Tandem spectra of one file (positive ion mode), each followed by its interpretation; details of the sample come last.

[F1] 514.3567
59.050 86 <C3H7O+>, 103.075 13 <C5H11O2+>, 115.075 5 <C6H11O2+>, 117.091 20 <C6H13O2+>, 131.070 100 <C6H11O3+>
-> C24H52NO10+; most likely C24H48O10 as [M+NH4]+. No structure assigned. Confidence 0.98. RT 194 s.
Possible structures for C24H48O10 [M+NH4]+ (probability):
  CC(O)COC(C)COC(C)COC(C)COC(C)COC(C)COC(C)COC(C)C(=O)O (in silico): 16%
  CC(O)COC(C)COC(C)COC(C)C(=O)OC(C)COC(C)COC(C)COC(C)CO: 8%
  CC(O)COC(C)COC(C)COC(C)COC(C)COC(C)COC(C)COCCC(=O)O: 4%
  other: 72%

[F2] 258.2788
55.055 8 <C4H7+>, 57.070 6 <C4H9+>, 69.070 18 <C5H9+>, 83.086 14 <C6H11+>, 97.101 12 <C7H13+>
240.269 100 <C16H34N+ loss of H2O>, 241.272 13, 258.279 39 <C16H36NO+ (precursor)>
-> C16H36NO+; most likely C16H35NO as [M+H]+. No structure assigned. Confidence 0.99. RT 195 s.
Possible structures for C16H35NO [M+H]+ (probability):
  1-aminohexadecan-2-ol, CCCCCCCCCCCCCCC(O)CN: 22%
  CCCCCCCCCCCCC(O)CCCN (in silico): 3%
  other: 75%

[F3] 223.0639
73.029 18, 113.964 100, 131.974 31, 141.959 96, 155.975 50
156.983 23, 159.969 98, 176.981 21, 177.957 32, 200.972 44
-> No confident match or formula. RT 199 s.

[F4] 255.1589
57.070 10 <C4H9+>, 95.086 6 <C7H11+>, 109.101 18 <C8H13+>, 139.075 12 <C8H11O2+>, 149.133 10 <C11H17+>
151.148 10 <C11H19+>, 167.143 8 <C11H19O+ loss of C3H4O3>, 195.138 100 <C12H19O2+ loss of C2H4O2>, 196.141 11, 255.159 9 <C14H23O4+ (precursor)>
-> C14H23O4+; most likely C14H22O4 as [M+H]+. No structure assigned. Confidence 0.90. RT 202 s.

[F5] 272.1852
57.070 4 <C4H9+>, 109.101 9 <C8H13+>, 139.075 7 <C8H11O2+>, 149.133 5 <C11H17+>, 151.148 6 <C11H19+>
195.138 100 <C12H19O2+ loss of C2H7NO2>, 196.141 13, 255.159 60 <C14H23O4+ loss of NH3>, 256.163 5
-> Composition C14H26NO4+; not identified further. Confidence 1.00. RT 202 s.

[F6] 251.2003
59.050 100 <C3H7O+>, 67.055 27 <C5H7+>, 80.948 45, 81.070 35 <C6H9+>, 93.070 12 <C7H9+>
95.085 36 <C7H11+>, 109.101 25 <C8H13+>, 117.091 27 <C6H13O2+>, 121.101 13 <C9H13+>, 251.200 56 <C16H27O2+ (precursor)>
-> Composition C16H27O2+; not identified further. Confidence 0.99. RT 204 s.

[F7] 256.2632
69.070 6 <C5H9+>, 71.086 17 <C5H11+>, 81.070 6 <C6H9+>, 83.086 7 <C6H11+>, 95.086 9 <C7H11+>
99.080 14 <C6H11O+>, 109.101 7 <C8H13+>, 175.148 5, 232.928 5, 256.263 100 <C16H34NO+ (precursor)>
-> Composition C16H34NO+; not identified further. Confidence 0.98. RT 205 s.

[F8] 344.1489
105.034 33 <C7H5O+>, 163.075 42 <C10H11O2+>, 164.079 9, 268.096 39 <C16H14NO3+ loss of C3H8O2>, 286.107 20 <C16H16NO4+ loss of C3H6O>
298.107 100 <C17H16NO4+ loss of C2H6O>, 299.110 13, 300.122 5 <C17H18NO4+ loss of C2H4O>, 316.118 50 <C17H18NO5+ loss of C2H4>, 317.121 6
-> Tentative composition C19H22NO5+. Confidence 0.69. RT 207 s.

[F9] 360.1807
59.061 8, 60.081 33, 105.034 42 <C7H5O+>, 163.075 100 <C10H11O2+>, 164.079 10
268.097 17, 269.100 6, 286.108 11 <C16H16NO4+ loss of C4H10O>
-> Composition C20H26NO5+; not identified further. Class: Benzene and substituted derivatives. Confidence 0.92. RT 208 s.

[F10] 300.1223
268.097 100 <C16H14NO3+ loss of CH4O>, 269.100 15, 286.107 19 <C16H16NO4+ loss of CH2>
-> C17H18NO4+; most likely C17H17NO4 as [M+H]+. No structure assigned. Class: Coumarins and derivatives. Confidence 0.99. RT 209 s.
Possible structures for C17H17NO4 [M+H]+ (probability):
  COC(=O)c1cc2cc3c4c(c2oc1=O)CCCN4CCC3 (in silico): 20%
  other: 80%

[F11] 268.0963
184.112 4 <C13H14N+ loss of C3O3>, 212.107 11 <C14H14NO+ loss of C2O2>, 213.111 1, 240.102 1 <C15H14NO2+ loss of CO>, 268.097 100 <C16H14NO3+ (precursor)>
-> Composition C16H14NO3+; not identified further. Class: Coumarins and derivatives. Confidence 0.99. RT 209 s.
Possible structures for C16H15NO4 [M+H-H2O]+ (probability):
  Coumarin 343, O=C(O)c1cc2cc3c4c(c2oc1=O)CCCN4CCC3: 30%
  other: 70%

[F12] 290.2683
56.050 6 <C3H6N+>, 57.070 3 <C4H9+>, 58.066 5 <C3H8N+>, 74.060 8 <C3H8NO+>, 88.076 8 <C4H10NO+>
118.086 4 <C5H12NO2+>, 122.081 8 <C4H12NO3+>, 242.248 33 <C15H32NO+ loss of CH4O2>, 243.251 5, 290.269 100 <C16H36NO3+ (precursor)>
-> C16H36NO3+; most likely C16H35NO3 as [M+H]+. No structure assigned. Confidence 0.90. RT 210 s.
Possible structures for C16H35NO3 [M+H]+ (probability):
  N,N-bis(2-hydroxyethyl)dodecan-1-amine oxide, CCCCCCCCCCCC[N+]([O-])(CCO)CCO: 49%
  other: 51%

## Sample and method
Source: Leptospira
Mass spectrometer: Q Exactive
Preparation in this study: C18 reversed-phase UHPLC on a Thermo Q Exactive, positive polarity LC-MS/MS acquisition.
Run type: standard
Method: C18 RP-UHPLC Q Exactive positive mode
Material: standard mix
